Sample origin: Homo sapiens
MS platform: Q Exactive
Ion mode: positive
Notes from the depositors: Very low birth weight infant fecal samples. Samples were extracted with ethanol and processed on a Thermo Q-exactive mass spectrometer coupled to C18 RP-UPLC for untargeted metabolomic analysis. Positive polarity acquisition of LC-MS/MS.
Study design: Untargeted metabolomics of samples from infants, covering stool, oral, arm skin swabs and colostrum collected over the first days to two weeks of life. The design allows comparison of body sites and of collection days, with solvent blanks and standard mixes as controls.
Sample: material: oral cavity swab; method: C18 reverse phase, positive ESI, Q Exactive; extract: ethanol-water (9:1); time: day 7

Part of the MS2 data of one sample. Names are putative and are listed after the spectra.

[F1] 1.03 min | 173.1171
strong (>30%): 97.0649 [C6H9O+] 155.1068 [C9H15O2+] 139.0754 [C8H11O2+] 127.0754 [C7H11O2+] 109.0649 [C7H9O+] 86.0602 87.0441 [C4H7O2+] 93.0700 [C7H9+] 99.0441 [C5H7O2+] 95.0856 [C7H11+]
[F2] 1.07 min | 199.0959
strong (>30%): 135.0805 95.0492 [C6H7O+] 153.0911 [C9H13O2+] 107.0492 [C7H7O+] 93.0700 [C7H9+] 199.0953 [precursor] 139.0754 [C8H11O2+] 163.0755 [C10H11O2+]
medium (5-30%): 107.0856 [C8H11+] 109.0649 [C7H9O+]
[F3] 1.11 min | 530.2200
strong (>30%): 167.0705 [C9H11O3+] 137.0599 [C8H9O2+]
medium (5-30%): 285.1671 267.1199 315.1220 299.1467 138.0629 191.0700 [C11H11O3+] 168.0735 161.0599 [C10H9O2+]
[F4] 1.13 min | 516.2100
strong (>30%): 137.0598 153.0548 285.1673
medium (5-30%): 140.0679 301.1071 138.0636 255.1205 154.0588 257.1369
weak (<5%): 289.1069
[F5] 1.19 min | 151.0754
strong (>30%): 105.0700 [C8H9+] 133.0649 [C9H9O+] 109.0649 [C7H9O+] 123.0806 93.0700 [C7H9+] 95.0856 [C7H11+] 95.0492 [C6H7O+] 151.0757 [precursor]
medium (5-30%): 117.0386 81.0701 [C6H9+]

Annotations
F1 (173.1171): C9H17O3+; most likely C9H16O3 as [M+H]+. No structure assigned. (p = 0.92)
F2 (199.0959): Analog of Hydroxyphenyllactic acid (O=C(O)C(O)Cc1ccc(O)cc1); mass difference +16.0313, +CH4. Formula C10H14O4, [M+H]+. The link is tentative.
F3 (530.2200): C24H36NO12+; most likely C24H32O12 as [M+NH4]+. No structure assigned. (p = 0.97)
F4 (516.2100): Unassigned.
F5 (151.0754): Ion formula C9H11O2+; adduct and structure open. (p = 1.00)
